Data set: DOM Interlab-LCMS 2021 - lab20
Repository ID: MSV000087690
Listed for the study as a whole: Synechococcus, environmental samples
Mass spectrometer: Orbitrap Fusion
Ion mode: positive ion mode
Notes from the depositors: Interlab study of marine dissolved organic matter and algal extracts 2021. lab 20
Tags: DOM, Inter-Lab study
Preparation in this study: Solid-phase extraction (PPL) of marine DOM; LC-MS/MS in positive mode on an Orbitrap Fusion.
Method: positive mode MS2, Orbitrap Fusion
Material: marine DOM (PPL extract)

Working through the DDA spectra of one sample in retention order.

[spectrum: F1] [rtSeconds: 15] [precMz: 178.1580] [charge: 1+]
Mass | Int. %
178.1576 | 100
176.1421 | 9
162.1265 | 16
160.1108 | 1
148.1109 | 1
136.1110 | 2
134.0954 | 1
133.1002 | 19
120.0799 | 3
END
Likely formula C12H19N ([M+H]+, ion C12H20N+). Class: Benzene and substituted derivatives. (p = 0.98).
Assigned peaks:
120.0799: C8H10N+ loss of C4H10
133.1002: C10H13+ loss of C2H7N
134.0954: C9H12N+ loss of C3H8
136.1110: C9H14N+ loss of C3H6
148.1109: C10H14N+ loss of C2H6
162.1265: C11H16N+ loss of CH4
178.1576: C12H20N+ (precursor)
Candidates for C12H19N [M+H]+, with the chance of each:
2,6-Diisopropylaniline, CC(C)c1cccc(C(C)C)c1N (31%)
not listed (69%)

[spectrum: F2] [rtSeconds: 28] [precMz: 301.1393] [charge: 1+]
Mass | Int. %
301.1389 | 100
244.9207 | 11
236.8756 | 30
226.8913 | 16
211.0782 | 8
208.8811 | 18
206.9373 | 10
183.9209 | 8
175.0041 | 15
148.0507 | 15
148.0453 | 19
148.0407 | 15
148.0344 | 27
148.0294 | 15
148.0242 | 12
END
Unknown.

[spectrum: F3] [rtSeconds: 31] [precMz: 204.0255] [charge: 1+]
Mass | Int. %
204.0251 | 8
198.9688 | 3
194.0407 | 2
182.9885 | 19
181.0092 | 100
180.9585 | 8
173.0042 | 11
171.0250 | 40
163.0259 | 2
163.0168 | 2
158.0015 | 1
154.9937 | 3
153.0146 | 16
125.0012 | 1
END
No annotation.

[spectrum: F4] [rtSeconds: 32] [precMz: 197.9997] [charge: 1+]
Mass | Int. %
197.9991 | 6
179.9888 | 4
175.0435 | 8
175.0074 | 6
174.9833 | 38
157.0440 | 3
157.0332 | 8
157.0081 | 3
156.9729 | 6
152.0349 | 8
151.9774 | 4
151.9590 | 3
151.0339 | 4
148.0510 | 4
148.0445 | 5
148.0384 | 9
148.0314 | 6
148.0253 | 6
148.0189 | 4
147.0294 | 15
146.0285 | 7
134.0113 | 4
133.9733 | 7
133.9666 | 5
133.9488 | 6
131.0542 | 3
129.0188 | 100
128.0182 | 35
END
No confident match or formula.

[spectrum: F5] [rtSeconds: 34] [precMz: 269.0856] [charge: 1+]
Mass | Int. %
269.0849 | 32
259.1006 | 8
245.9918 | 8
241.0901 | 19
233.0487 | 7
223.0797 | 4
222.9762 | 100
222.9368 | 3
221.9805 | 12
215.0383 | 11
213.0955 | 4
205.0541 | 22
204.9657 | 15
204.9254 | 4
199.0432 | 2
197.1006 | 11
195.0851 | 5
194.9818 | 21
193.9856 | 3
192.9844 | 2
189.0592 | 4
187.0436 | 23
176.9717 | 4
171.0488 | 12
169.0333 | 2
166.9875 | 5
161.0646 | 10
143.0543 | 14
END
Unknown.

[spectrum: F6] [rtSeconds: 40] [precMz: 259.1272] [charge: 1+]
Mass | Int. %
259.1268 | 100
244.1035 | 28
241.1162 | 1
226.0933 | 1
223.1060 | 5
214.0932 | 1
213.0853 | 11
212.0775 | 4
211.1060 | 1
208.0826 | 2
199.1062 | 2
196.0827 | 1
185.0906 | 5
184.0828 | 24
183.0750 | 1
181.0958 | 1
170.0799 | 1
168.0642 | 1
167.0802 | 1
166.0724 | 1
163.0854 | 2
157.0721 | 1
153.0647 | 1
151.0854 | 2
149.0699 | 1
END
Likely formula C11H18N2O5 ([M+H]+, ion C11H19N2O5+). (p = 1.00).
Assigned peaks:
151.0854: C8H11N2O+ loss of C3H8O4
163.0854: C9H11N2O+ loss of C2H8O4
170.0799: C8H12NO3+ loss of C3H7NO2
183.0750: C8H11N2O3+ loss of C3H8O2
184.0828: C8H12N2O3+•
185.0906: C8H13N2O3+ loss of C3H6O2
199.1062: C9H15N2O3+ loss of C2H4O2
211.1060: C10H15N2O3+ loss of CH4O2
212.0775: C9H12N2O4+•
213.0853: C9H13N2O4+ loss of C2H6O
223.1060: C11H15N2O3+ loss of 2 H2O
244.1035: C10H16N2O5+•
259.1268: C11H19N2O5+ (precursor)
Candidates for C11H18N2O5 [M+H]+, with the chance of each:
aplysiapalythine C, CN=C1CC(O)(CO)CC(NCC(=O)O)=C1OC (29%)
COC1=C(NC=C(O)CO)CC(O)(CO)CC1=N (in silico) (6%)
not listed (65%)

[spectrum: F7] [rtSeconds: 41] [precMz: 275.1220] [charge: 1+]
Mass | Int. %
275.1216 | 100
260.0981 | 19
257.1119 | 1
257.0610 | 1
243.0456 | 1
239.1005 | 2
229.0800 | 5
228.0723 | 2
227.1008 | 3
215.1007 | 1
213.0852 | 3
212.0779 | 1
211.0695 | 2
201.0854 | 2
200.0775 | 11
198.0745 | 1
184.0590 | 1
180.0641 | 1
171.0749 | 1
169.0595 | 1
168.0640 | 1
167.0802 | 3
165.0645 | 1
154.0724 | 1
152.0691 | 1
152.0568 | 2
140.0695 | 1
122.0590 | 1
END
Likely formula C11H18N2O6 ([M+H]+, ion C11H19N2O6+). (p = 0.99).
Assigned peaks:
122.0590: C7H8NO+ loss of C4H11NO5
140.0695: C7H10NO2+ loss of C4H9NO4
152.0691: C8H10NO2+ loss of C3H9NO4
165.0645: C8H9N2O2+ loss of C3H10O4
167.0802: C8H11N2O2+ loss of C3H8O4
180.0641: C9H10NO3+ loss of C2H9NO3
184.0590: C8H10NO4+ loss of C3H9NO2
198.0745: C9H12NO4+ loss of C2H7NO2
200.0775: C8H12N2O4+•
201.0854: C8H13N2O4+ loss of C3H6O2
211.0695: C9H11N2O4+ loss of C2H8O2
213.0852: C9H13N2O4+ loss of C2H6O2
215.1007: C9H15N2O4+ loss of C2H4O2
227.1008: C10H15N2O4+ loss of CH4O2
228.0723: C9H12N2O5+•
229.0800: C9H13N2O5+ loss of C2H6O
239.1005: C11H15N2O4+ loss of 2 H2O
257.1119: C11H17N2O5+ loss of H2O
260.0981: C10H16N2O6+•
275.1216: C11H19N2O6+ (precursor)

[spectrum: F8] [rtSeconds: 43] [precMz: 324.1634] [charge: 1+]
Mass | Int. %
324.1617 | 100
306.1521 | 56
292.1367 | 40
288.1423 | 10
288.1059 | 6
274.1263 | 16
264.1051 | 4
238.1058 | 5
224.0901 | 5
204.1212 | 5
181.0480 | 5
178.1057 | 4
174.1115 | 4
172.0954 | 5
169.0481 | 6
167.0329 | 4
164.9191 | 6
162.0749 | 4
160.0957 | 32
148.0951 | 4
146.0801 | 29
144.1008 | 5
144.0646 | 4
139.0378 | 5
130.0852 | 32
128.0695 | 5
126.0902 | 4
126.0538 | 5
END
Composition C13H26NO8+; not identified further. Class: Organooxygen compounds. (p = 1.00).
Assigned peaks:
126.0538: C6H8NO2+ loss of C7H18O6
126.0902: C7H12NO+ loss of C6H14O7
128.0695: C6H10NO2+ loss of C7H16O6
130.0852: C6H12NO2+ loss of C7H14O6
139.0378: C7H7O3+ loss of C6H19NO5
144.0646: C6H10NO3+ loss of C7H16O5
144.1008: C7H14NO2+ loss of C6H12O6
146.0801: C6H12NO3+ loss of C7H14O5
148.0951: C6H14NO3+ loss of C7H12O5
160.0957: C7H14NO3+ loss of C6H12O5
162.0749: C6H12NO4+ loss of C7H14O4
167.0329: C8H7O4+ loss of C5H19NO4
169.0481: C8H9O4+ loss of C5H17NO4
172.0954: C8H14NO3+ loss of C5H12O5
174.1115: C8H16NO3+ loss of C5H10O5
178.1057: C7H16NO4+ loss of C6H10O4
204.1212: C9H18NO4+ loss of C4H8O4
224.0901: C11H14NO4+ loss of C2H12O4
238.1058: C12H16NO4+ loss of CH10O4
264.1051: C10H18NO7+ loss of C3H8O
274.1263: C12H20NO6+ loss of CH6O2
288.1423: C13H22NO6+ loss of 2 H2O
292.1367: C12H22NO7+ loss of CH4O
306.1521: C13H24NO7+ loss of H2O
324.1617: C13H26NO8+ (precursor)
